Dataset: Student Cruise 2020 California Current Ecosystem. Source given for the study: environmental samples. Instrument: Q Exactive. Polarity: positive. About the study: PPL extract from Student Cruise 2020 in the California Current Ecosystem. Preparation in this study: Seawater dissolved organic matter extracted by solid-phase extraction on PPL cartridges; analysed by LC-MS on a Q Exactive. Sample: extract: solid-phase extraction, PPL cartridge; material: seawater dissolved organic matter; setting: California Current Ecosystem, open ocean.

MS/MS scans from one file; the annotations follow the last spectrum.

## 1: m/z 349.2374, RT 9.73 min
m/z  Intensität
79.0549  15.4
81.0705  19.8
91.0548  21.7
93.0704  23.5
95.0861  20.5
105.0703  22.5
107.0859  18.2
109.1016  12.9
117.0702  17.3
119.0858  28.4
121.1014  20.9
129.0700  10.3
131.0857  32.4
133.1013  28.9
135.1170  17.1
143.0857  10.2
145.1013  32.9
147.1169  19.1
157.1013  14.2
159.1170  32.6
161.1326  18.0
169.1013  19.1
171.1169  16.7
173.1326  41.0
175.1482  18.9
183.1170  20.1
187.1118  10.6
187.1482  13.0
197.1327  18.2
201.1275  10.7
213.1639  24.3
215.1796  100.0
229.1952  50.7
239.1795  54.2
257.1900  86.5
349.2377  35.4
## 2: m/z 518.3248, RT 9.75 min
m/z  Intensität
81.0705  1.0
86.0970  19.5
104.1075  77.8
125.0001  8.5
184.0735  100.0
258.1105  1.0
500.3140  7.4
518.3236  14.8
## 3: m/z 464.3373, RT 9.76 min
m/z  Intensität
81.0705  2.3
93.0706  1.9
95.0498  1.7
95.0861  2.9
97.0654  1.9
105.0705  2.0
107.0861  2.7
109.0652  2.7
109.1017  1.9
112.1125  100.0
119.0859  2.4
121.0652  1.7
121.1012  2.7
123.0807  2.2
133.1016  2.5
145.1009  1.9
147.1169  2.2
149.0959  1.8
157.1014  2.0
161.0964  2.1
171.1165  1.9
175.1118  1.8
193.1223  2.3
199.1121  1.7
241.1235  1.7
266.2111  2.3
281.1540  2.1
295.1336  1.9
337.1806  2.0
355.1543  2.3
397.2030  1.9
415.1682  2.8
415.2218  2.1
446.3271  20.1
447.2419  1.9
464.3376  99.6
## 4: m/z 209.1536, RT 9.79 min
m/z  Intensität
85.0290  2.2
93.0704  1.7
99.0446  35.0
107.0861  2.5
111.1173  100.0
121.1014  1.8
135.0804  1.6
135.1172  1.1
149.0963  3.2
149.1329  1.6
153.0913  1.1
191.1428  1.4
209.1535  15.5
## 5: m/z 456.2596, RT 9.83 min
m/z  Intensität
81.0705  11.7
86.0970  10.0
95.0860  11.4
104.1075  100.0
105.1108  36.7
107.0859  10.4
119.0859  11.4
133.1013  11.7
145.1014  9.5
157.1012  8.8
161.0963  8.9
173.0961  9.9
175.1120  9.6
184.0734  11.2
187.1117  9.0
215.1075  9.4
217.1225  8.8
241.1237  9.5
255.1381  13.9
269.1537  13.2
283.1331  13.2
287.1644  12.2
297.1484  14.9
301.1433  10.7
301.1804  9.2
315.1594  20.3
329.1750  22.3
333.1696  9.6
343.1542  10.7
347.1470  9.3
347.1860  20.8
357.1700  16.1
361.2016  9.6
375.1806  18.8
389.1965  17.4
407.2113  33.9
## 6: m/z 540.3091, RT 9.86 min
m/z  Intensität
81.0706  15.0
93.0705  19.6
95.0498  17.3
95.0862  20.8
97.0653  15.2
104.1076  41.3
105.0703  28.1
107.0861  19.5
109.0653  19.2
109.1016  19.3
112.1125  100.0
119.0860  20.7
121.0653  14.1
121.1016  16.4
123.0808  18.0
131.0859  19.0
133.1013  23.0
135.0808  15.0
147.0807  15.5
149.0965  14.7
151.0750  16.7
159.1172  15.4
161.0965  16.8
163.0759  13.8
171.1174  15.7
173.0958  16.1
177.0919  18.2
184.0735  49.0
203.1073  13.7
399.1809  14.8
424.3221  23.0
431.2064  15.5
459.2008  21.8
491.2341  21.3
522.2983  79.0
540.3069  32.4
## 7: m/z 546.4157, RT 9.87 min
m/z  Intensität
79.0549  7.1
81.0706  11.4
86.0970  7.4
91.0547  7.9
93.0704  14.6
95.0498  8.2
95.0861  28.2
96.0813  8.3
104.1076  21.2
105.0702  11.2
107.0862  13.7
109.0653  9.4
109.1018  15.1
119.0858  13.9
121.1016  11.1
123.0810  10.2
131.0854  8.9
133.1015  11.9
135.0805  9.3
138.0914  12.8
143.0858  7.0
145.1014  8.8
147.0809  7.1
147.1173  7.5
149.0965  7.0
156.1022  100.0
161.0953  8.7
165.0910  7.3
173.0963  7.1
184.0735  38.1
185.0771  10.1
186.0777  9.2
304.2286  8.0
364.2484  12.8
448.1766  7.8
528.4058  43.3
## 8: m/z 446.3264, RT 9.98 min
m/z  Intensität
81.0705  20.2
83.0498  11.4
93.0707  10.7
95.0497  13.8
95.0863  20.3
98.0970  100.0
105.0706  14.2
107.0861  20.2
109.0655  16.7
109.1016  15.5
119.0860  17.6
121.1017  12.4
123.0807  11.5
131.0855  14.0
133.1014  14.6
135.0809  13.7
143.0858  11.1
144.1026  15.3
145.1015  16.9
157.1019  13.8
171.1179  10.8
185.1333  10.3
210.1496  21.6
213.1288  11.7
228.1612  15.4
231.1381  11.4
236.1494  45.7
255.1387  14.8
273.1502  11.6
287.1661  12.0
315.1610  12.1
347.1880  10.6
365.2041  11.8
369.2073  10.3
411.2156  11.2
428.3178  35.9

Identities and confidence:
1 (349.2374): The ion is C21H33O4+.
Peak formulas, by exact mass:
  79.0549: C6H7+
  81.0705: C6H9+
  91.0548: C7H7+
  93.0704: C7H9+
  95.0861: C7H11+
  105.0703: C8H9+
  107.0859: C8H11+
  109.1016: C8H13+
  117.0702: C9H9+
  119.0858: C9H11+
  121.1014: C9H13+
  129.0700: C10H9+
  131.0857: C10H11+
  133.1013: C10H13+
  135.1170: C10H15+
  143.0857: C11H11+
  145.1013: C11H13+
  147.1169: C11H15+
  157.1013: C12H13+
  159.1170: C12H15+
  161.1326: C12H17+
  169.1013: C13H13+
  171.1169: C13H15+
  173.1326: C13H17+
  175.1482: C13H19+
  183.1170: C14H15+
  187.1118: C13H15O+
  187.1482: C14H19+
  201.1275: C14H17O+
  213.1639: C16H21+
  215.1796: C16H23+
  229.1952: C17H25+
  239.1795: C18H23+
  257.1900: C18H25O+ (loss of C3H8O3)
  349.2377: C21H33O4+ precursor
2 (518.3248): LPC 18:3, C26H48NO7P, [M+H]+; lysophosphatidylcholine by its class-specific fragments.
Peak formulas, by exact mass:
  86.0970: C5H12N+
  104.1075: C5H14NO+
  125.0001: C2H6O4P+
  184.0735: C5H15NO4P+
  500.3140: C26H47NO6P+ (loss of H2O)
  518.3236: C26H49NO7P+ precursor
3 (464.3373): The ion is C27H46NO5+. Class: Steroids and steroid derivatives.
Peak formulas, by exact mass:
  112.1125: C7H14N+
  446.3271: C27H44NO4+ (loss of H2O)
  464.3376: C27H46NO5+ precursor
4 (209.1536): The ion is C13H21O2+.
Peak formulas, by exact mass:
  99.0446: C5H7O2+
  111.1173: C8H15+ (loss of C5H6O2)
  209.1535: C13H21O2+ precursor
5 (456.2596): The ion is C23H38NO8+.
Peak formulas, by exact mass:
  81.0705: C6H9+
  95.0860: C7H11+
  107.0859: C8H11+
  119.0859: C9H11+
  133.1013: C10H13+
  145.1014: C11H13+
  157.1012: C12H13+
  161.0963: C11H13O+
  173.0961: C12H13O+
  175.1120: C12H15O+
  184.0734: C9H12O4+•
  187.1117: C13H15O+
  215.1075: C14H15O2+
  217.1225: C14H17O2+
  241.1237: C16H17O2+
  329.1750: C20H25O4+
  343.1542: C20H23O5+
  347.1860: C20H27O5+
  357.1700: C21H25O5+ (loss of C2H13NO3)
  361.2016: C21H29O5+ (loss of C2H9NO3)
  375.1806: C21H27O6+ (loss of C2H11NO2)
  389.1965: C22H29O6+ (loss of CH9NO2)
6 (540.3091): Lipid: LPC 20:6 (C28H46NO7P, [M+H]+).
Peak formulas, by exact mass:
  81.0706: C6H9+
  93.0705: C7H9+
  95.0498: C6H7O+
  95.0862: C7H11+
  97.0653: C6H9O+
  104.1076: C5H14NO+
  105.0703: C8H9+
  107.0861: C8H11+
  109.0653: C7H9O+
  109.1016: C8H13+
  112.1125: C7H14N+
  119.0860: C9H11+
  121.0653: C8H9O+
  121.1016: C9H13+
  123.0808: C8H11O+
  131.0859: C10H11+
  133.1013: C10H13+
  135.0808: C9H11O+
  147.0807: C10H11O+
  149.0965: C10H13O+
  151.0750: C9H11O2+
  159.1172: C12H15+
  161.0965: C11H13O+
  163.0759: C10H11O2+
  171.1174: C13H15+
  173.0958: C12H13O+
  177.0919: C11H13O2+
  184.0735: C5H15NO4P+
  203.1073: C13H15O2+
  399.1809: C19H30NO6P+•
  522.2983: C28H45NO6P+ (loss of H2O)
  540.3069: C28H47NO7P+ precursor
7 (546.4157): Formula only (level 4): ion C33H56NO5+; adduct uncertain.
Peak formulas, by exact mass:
  79.0549: C6H7+
  81.0706: C6H9+
  86.0970: C5H12N+
  91.0547: C7H7+
  93.0704: C7H9+
  95.0498: C6H7O+
  95.0861: C7H11+
  96.0813: C6H10N+
  104.1076: C5H14NO+
  105.0702: C8H9+
  107.0862: C8H11+
  109.0653: C7H9O+
  109.1018: C8H13+
  119.0858: C9H11+
  121.1016: C9H13+
  123.0810: C8H11O+
  131.0854: C10H11+
  133.1015: C10H13+
  135.0805: C9H11O+
  138.0914: C8H12NO+
  143.0858: C11H11+
  145.1014: C11H13+
  147.0809: C10H11O+
  147.1173: C11H15+
  149.0965: C10H13O+
  156.1022: C8H14NO2+
  165.0910: C10H13O2+
  173.0963: C12H13O+
  184.0735: C9H12O4+•
  304.2286: C19H30NO2+
  528.4058: C33H54NO4+ (loss of H2O)
8 (446.3264): The ion is C27H44NO4+.
Peak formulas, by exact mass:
  81.0705: C6H9+
  83.0498: C5H7O+
  93.0707: C7H9+
  95.0497: C6H7O+
  95.0863: C7H11+
  98.0970: C6H12N+
  105.0706: C8H9+
  107.0861: C8H11+
  109.0655: C7H9O+
  109.1016: C8H13+
  119.0860: C9H11+
  121.1017: C9H13+
  123.0807: C8H11O+
  131.0855: C10H11+
  133.1014: C10H13+
  135.0809: C9H11O+
  143.0858: C11H11+
  144.1026: C7H14NO2+
  145.1015: C11H13+
  157.1019: C12H13+
  171.1179: C13H15+
  185.1333: C14H17+
  210.1496: C12H20NO2+
  213.1288: C15H17O+
  228.1612: C12H22NO3+
  231.1381: C15H19O2+
  273.1502: C17H21O3+
  287.1661: C18H23O3+
  428.3178: C27H42NO3+ (loss of H2O)
